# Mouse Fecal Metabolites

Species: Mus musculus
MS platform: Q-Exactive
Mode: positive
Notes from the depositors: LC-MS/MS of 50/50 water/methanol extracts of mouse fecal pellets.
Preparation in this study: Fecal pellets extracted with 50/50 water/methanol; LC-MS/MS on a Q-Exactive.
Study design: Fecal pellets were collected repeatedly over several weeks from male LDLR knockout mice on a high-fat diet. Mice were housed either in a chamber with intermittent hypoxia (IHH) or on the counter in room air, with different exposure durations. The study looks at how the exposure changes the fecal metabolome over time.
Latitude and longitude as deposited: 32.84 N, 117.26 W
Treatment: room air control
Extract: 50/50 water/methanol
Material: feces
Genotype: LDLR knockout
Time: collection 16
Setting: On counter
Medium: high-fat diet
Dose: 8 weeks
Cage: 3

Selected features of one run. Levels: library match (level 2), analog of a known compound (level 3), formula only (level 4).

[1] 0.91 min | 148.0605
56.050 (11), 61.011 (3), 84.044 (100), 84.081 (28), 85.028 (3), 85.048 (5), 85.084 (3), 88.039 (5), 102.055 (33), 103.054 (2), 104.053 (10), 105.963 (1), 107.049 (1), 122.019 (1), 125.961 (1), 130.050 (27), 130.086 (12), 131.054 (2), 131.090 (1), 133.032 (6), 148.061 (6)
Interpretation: Composition C5H10NO4+; not identified further. Likely class: Carboxylic acids and derivatives.
Fragment ions: 148.061 = C5H10NO4+ precursor; 130.050 = C5H8NO3+ loss of H2O; 102.055 = C4H8NO2+ loss of CH2O2; 88.039 = C3H6NO2+ loss of C2H4O2; 84.044 = C4H6NO+ loss of CH2O2 + H2O; 56.050 = C3H6N+ loss of C2H4O4

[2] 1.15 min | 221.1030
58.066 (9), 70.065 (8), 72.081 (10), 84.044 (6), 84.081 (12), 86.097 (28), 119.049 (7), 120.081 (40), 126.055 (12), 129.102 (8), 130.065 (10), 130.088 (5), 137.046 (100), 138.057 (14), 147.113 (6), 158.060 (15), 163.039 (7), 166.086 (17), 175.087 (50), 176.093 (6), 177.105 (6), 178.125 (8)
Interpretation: C10H13N4O2+; most likely C10H12N4O2 as [M+H]+. No structure assigned.
Fragment ions: 166.086 = C9H12NO2+ loss of CHN3; 137.046 = C5H5N4O+ loss of C5H8O; 130.065 = C9H8N+ loss of CH5N3O2; 126.055 = C6H8NO2+ loss of C4H5N3; 120.081 = C8H10N+ loss of C2H3N3O2; 119.049 = C8H7O+ loss of C2H6N4O; 84.081 = C5H10N+ loss of C5H3N3O2; 84.044 = C4H6NO+ loss of C6H7N3O; 72.081 = C4H10N+ loss of C6H3N3O2; 70.065 = C4H8N+ loss of C6H5N3O2; 58.066 = C3H8N+ loss of C7H5N3O2

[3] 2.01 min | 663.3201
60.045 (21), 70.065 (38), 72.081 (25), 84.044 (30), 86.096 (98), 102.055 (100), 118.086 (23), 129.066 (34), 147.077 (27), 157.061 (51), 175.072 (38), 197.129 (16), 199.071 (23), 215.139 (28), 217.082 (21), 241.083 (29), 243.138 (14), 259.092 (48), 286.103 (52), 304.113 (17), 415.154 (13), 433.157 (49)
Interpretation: C27H47N6O13+; most likely C27H46N6O13 as [M+H]+. No structure assigned.
Fragment ions: 433.157 = C16H25N4O10+; 415.154 = C14H27N2O12+; 286.103 = C11H16N3O6+; 259.092 = C10H15N2O6+; 243.138 = C16H19O2+; 217.082 = C8H13N2O5+; 215.139 = C10H19N2O3+; 197.129 = C10H17N2O2+; 157.061 = C6H9N2O3+; 147.077 = C5H11N2O3+; 129.066 = C5H9N2O2+; 118.086 = C5H12NO2+; 102.055 = C4H8NO2+; 86.096 = C5H12N+; 84.044 = C4H6NO+; 72.081 = C4H10N+; 70.065 = C4H8N+; 60.045 = C2H6NO+

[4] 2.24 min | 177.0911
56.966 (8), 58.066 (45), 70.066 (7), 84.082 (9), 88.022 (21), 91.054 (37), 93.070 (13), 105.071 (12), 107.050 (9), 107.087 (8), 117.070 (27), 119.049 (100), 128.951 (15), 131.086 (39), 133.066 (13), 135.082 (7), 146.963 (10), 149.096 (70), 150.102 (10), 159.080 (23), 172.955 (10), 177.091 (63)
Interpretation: Composition C11H13O2+; not identified further.
Fragment ions: 177.091 = C11H13O2+ precursor; 159.080 = C11H11O+ loss of H2O; 149.096 = C10H13O+ loss of CO; 133.066 = C9H9O+ loss of C2H4O; 131.086 = C10H11+ loss of CH2O2; 119.049 = C8H7O+ loss of C3H6O; 117.070 = C9H9+ loss of C2H4O2; 107.087 = C8H11+ loss of C3H2O2; 107.050 = C7H7O+ loss of C4H6O; 93.070 = C7H9+ loss of C4H4O2; 91.054 = C7H7+ loss of C4H6O2

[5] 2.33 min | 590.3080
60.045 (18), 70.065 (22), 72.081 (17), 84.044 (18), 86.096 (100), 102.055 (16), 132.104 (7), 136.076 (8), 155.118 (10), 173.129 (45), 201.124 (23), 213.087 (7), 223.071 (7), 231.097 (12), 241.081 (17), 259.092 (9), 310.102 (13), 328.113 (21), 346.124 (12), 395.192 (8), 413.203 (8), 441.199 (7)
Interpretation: C25H44N5O11+; most likely C25H43N5O11 as [M+H]+. No structure assigned. Likely class: Polypeptides.
Fragment ions: 441.199 = C19H29N4O8+ loss of C6H15NO3; 346.124 = C13H20N3O8+; 328.113 = C13H18N3O7+; 310.102 = C13H16N3O6+; 259.092 = C10H15N2O6+; 241.081 = C10H13N2O5+; 231.097 = C9H15N2O5+; 223.071 = C10H11N2O4+; 213.087 = C9H13N2O4+; 201.124 = C9H17N2O3+; 173.129 = C8H17N2O2+; 155.118 = C8H15N2O+; 136.076 = C8H10NO+; 102.055 = C4H8NO2+; 86.096 = C5H12N+; 84.044 = C4H6NO+; 72.081 = C4H10N+; 70.065 = C4H8N+; 60.045 = C2H6NO+

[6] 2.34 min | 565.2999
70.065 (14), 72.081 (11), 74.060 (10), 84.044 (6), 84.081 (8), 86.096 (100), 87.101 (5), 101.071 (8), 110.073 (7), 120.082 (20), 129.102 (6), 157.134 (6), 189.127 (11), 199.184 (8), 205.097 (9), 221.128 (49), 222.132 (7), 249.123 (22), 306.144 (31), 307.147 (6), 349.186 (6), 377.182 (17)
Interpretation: C26H41N6O8+; most likely C26H40N6O8 as [M+H]+. No structure assigned. Likely class: Polypeptides.
Fragment ions: 377.182 = C18H25N4O5+ loss of C8H16N2O3; 306.144 = C15H20N3O4+; 249.123 = C13H17N2O3+; 221.128 = C12H17N2O2+; 205.097 = C11H13N2O2+; 189.127 = C13H17O+; 157.134 = C8H17N2O+; 129.102 = C6H13N2O+; 101.071 = C4H9N2O+; 86.096 = C5H12N+; 84.081 = C5H10N+; 84.044 = C4H6NO+; 74.060 = C3H8NO+; 72.081 = C4H10N+; 70.065 = C4H8N+

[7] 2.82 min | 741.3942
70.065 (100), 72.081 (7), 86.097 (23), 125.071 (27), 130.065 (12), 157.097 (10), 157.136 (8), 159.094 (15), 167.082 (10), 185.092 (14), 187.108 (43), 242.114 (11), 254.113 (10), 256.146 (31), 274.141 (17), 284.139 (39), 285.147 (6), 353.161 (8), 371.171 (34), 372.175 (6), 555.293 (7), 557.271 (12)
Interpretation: C36H53N8O9+; most likely C36H52N8O9 as [M+H]+. No structure assigned. Likely class: Polypeptides.
Fragment ions: 284.139 = C16H18N3O2+; 254.113 = C11H16N3O4+; 187.108 = C8H15N2O3+; 185.092 = C8H13N2O3+; 167.082 = C8H11N2O2+; 157.097 = C7H13N2O2+; 130.065 = C9H8N+; 125.071 = C6H9N2O+; 86.097 = C5H12N+; 72.081 = C4H10N+; 70.065 = C4H8N+

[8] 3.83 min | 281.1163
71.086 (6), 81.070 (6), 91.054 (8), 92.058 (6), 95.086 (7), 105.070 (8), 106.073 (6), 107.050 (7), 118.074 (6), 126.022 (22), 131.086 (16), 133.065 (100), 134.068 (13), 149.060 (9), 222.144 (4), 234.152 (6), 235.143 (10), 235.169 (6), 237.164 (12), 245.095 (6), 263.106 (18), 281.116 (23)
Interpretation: Ion formula probably C18H17O3+.
Fragment ions: 281.116 = C18H17O3+ precursor; 263.106 = C18H15O2+ loss of H2O; 245.095 = C18H13O+ loss of 2 H2O; 149.060 = C9H9O2+ loss of C9H8O; 133.065 = C9H9O+ loss of C9H8O2; 131.086 = C10H11+ loss of C8H6O3; 107.050 = C7H7O+ loss of C11H10O2; 105.070 = C8H9+ loss of C10H8O3; 95.086 = C7H11+ loss of C11H6O3; 91.054 = C7H7+ loss of C11H10O3; 81.070 = C6H9+

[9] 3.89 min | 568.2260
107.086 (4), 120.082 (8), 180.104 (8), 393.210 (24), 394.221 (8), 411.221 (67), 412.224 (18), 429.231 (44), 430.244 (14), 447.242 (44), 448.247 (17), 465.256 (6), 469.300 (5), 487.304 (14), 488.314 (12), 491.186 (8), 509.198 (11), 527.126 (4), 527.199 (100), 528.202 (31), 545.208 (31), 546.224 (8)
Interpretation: No confident match or formula.

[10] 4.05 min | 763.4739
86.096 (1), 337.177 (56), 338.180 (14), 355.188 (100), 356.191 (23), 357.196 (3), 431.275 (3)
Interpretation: Unknown.

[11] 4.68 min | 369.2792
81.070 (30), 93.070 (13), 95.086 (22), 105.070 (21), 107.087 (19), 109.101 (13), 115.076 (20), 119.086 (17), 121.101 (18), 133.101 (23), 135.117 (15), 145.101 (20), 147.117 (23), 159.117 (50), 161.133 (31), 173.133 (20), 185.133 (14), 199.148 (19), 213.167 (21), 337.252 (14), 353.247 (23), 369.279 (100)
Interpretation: Composition C25H37O2+; not identified further. Likely class: Steroids and steroid derivatives.
Fragment ions: 369.279 = C25H37O2+ precursor; 353.247 = C24H33O2+ loss of CH4; 337.252 = C24H33O+ loss of CH4O; 199.148 = C15H19+ loss of C10H18O2; 185.133 = C14H17+ loss of C11H20O2; 173.133 = C13H17+ loss of C12H20O2; 161.133 = C12H17+; 159.117 = C12H15+; 147.117 = C11H15+; 145.101 = C11H13+; 135.117 = C10H15+; 133.101 = C10H13+; 121.101 = C9H13+; 119.086 = C9H11+; 115.076 = C6H11O2+; 109.101 = C8H13+; 107.087 = C8H11+; 105.070 = C8H9+; 95.086 = C7H11+; 93.070 = C7H9+; 81.070 = C6H9+

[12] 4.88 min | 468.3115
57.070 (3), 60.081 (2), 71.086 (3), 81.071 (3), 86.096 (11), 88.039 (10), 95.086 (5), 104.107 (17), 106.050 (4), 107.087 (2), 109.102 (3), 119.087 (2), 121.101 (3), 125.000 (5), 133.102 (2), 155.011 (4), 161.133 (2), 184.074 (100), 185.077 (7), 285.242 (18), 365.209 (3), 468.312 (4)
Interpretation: Tentative: LPC 14:0 (C22H46NO7P, [M+H]+). Compound class: lysophosphatidylcholine.
Fragment ions: 468.312 = C22H47NO7P+ precursor; 285.242 = C17H33O3+ loss of C5H14NO4P; 184.074 = C5H15NO4P+; 125.000 = C2H6O4P+; 104.107 = C5H14NO+; 95.086 = C7H11+; 86.096 = C5H12N+; 81.071 = C6H9+; 71.086 = C5H11+; 60.081 = C3H10N+; 57.070 = C4H9+

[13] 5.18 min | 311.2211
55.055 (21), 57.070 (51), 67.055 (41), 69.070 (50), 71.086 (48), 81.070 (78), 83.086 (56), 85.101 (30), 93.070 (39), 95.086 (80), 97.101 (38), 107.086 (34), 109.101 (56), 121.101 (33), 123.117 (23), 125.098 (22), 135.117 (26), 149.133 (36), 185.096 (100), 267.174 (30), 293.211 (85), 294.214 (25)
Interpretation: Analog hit: FA 18:2;O | [M+H]+ | delta +13.9793 | +O -H2. Likely C18H30O4, observed as [M+H]+. Likely change: CH2 oxidized to a carbonyl. The scaffold is a hypothesis.
Fragment ions: 293.211 = C18H29O3+ loss of H2O; 149.133 = C11H17+ loss of C7H14O4; 135.117 = C10H15+ loss of C8H16O4; 123.117 = C9H15+ loss of C9H16O4; 121.101 = C9H13+ loss of C9H18O4; 109.101 = C8H13+; 107.086 = C8H11+; 97.101 = C7H13+; 95.086 = C7H11+; 93.070 = C7H9+; 85.101 = C6H13+; 83.086 = C6H11+; 81.070 = C6H9+; 71.086 = C5H11+; 69.070 = C5H9+; 67.055 = C5H7+; 57.070 = C4H9+; 55.055 = C4H7+

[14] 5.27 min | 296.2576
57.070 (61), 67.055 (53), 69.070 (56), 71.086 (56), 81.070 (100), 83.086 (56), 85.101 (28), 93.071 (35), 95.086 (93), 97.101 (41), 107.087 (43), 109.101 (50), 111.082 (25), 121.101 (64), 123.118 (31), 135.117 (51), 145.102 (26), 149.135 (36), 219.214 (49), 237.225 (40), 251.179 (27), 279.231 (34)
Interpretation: Composition C18H34NO2+; not identified further.
Fragment ions: 279.231 = C18H31O2+ loss of NH3; 145.102 = C11H13+ loss of C7H21NO2; 135.117 = C10H15+ loss of C8H19NO2; 121.101 = C9H13+ loss of C9H21NO2; 109.101 = C8H13+ loss of C10H21NO2; 97.101 = C7H13+ loss of C11H21NO2; 95.086 = C7H11+; 93.071 = C7H9+; 85.101 = C6H13+; 83.086 = C6H11+; 81.070 = C6H9+; 71.086 = C5H11+; 69.070 = C5H9+; 67.055 = C5H7+; 57.070 = C4H9+

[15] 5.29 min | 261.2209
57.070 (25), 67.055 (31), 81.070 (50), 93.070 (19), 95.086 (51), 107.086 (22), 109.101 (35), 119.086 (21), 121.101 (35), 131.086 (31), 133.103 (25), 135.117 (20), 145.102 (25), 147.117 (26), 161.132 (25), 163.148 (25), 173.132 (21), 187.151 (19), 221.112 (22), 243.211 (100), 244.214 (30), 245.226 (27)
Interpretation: Lipid FA 18:3 (C18H30O2, [M+H-H2O]+), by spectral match. The chain is known only by its carbons and double bonds. Class: fatty acid.
Fragment ions: 243.211 = C18H27+ loss of H2O; 173.132 = C13H17+ loss of C5H12O; 163.148 = C12H19+ loss of C6H10O; 161.132 = C12H17+ loss of C6H12O; 147.117 = C11H15+ loss of C7H14O; 145.102 = C11H13+ loss of C7H16O; 135.117 = C10H15+ loss of C8H14O; 131.086 = C10H11+ loss of C8H18O; 121.101 = C9H13+ loss of C9H16O; 119.086 = C9H11+ loss of C9H18O; 109.101 = C8H13+ loss of C10H16O; 107.086 = C8H11+ loss of C10H18O; 95.086 = C7H11+ loss of C11H18O; 93.070 = C7H9+ loss of C11H20O; 81.070 = C6H9+ loss of C12H20O; 67.055 = C5H7+ loss of C13H22O; 57.070 = C4H9+

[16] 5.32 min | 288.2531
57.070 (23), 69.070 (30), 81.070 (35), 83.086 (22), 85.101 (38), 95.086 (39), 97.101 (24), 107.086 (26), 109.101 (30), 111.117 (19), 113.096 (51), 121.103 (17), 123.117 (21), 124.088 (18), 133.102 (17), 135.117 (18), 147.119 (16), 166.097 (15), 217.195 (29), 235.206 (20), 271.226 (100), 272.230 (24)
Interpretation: Composition C16H34NO3+; not identified further.
Fragment ions: 271.226 = C16H31O3+ loss of NH3; 235.206 = C16H27O+ loss of 2 H2O + NH3; 217.195 = C16H25+ loss of H9NO3; 135.117 = C10H15+ loss of C6H19NO3; 133.102 = C10H13+ loss of C6H21NO3; 123.117 = C9H15+ loss of C7H19NO3; 113.096 = C7H13O+ loss of C9H21NO2; 111.117 = C8H15+ loss of C8H19NO3; 109.101 = C8H13+ loss of C8H21NO3; 107.086 = C8H11+ loss of C8H23NO3; 97.101 = C7H13+ loss of C9H21NO3; 95.086 = C7H11+ loss of C9H23NO3; 85.101 = C6H13+; 83.086 = C6H11+; 81.070 = C6H9+; 69.070 = C5H9+; 57.070 = C4H9+

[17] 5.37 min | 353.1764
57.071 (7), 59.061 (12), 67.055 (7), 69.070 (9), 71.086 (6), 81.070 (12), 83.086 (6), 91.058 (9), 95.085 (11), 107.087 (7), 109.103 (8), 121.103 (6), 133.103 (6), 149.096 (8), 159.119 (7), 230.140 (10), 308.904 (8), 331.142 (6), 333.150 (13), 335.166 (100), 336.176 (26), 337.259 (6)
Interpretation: The ion is best explained as C20H22FN4O+.
Fragment ions: 336.176 = C20H21FN4+•; 335.166 = C20H20FN4+ loss of H2O; 230.140 = C14H18N2O+•; 149.096 = C10H13O+; 133.103 = C7H14FO+; 121.103 = C6H14FO+; 107.087 = C5H12FO+; 95.085 = C7H11+; 83.086 = C6H11+; 81.070 = C6H9+; 71.086 = C5H11+; 69.070 = C5H9+; 67.055 = C5H7+; 59.061 = C2H7N2+; 57.071 = C4H9+

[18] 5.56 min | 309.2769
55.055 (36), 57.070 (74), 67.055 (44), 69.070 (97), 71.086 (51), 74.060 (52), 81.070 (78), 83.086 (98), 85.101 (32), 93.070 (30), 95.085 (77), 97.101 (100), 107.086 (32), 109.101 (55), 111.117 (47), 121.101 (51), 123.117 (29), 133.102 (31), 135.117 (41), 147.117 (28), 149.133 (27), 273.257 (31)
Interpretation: Composition C20H37O2+; not identified further. Likely class: Fatty Acyls.
Fragment ions: 273.257 = C20H33+ loss of 2 H2O; 149.133 = C11H17+ loss of C9H20O2; 147.117 = C11H15+ loss of C9H22O2; 135.117 = C10H15+ loss of C10H22O2; 133.102 = C10H13+ loss of C10H24O2; 123.117 = C9H15+ loss of C11H22O2; 121.101 = C9H13+ loss of C11H24O2; 111.117 = C8H15+ loss of C12H22O2; 109.101 = C8H13+; 107.086 = C8H11+; 97.101 = C7H13+; 95.085 = C7H11+; 93.070 = C7H9+; 85.101 = C6H13+; 83.086 = C6H11+; 81.070 = C6H9+; 71.086 = C5H11+; 69.070 = C5H9+; 67.055 = C5H7+; 57.070 = C4H9+; 55.055 = C4H7+

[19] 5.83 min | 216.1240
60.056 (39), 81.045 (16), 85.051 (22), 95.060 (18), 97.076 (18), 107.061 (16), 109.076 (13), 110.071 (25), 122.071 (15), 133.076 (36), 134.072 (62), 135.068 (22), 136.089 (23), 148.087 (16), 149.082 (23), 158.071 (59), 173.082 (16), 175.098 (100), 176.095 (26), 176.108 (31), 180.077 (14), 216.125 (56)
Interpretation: Composition C11H14N5+; not identified further.
Fragment ions: 216.125 = C11H14N5+ precursor; 175.098 = C9H11N4+ loss of C2H3N; 173.082 = C9H9N4+ loss of C2H5N; 158.071 = C9H8N3+ loss of C2H6N2; 149.082 = C7H9N4+ loss of C4H5N; 148.087 = C8H10N3+ loss of C3H4N2; 134.072 = C7H8N3+ loss of C4H6N2; 133.076 = C8H9N2+ loss of C3H5N3; 122.071 = C6H8N3+ loss of C5H6N2; 110.071 = C5H8N3+ loss of C6H6N2; 109.076 = C6H9N2+ loss of C5H5N3; 107.061 = C6H7N2+ loss of C5H7N3; 97.076 = C5H9N2+ loss of C6H5N3; 95.060 = C5H7N2+ loss of C6H7N3; 81.045 = C4H5N2+ loss of C7H9N3
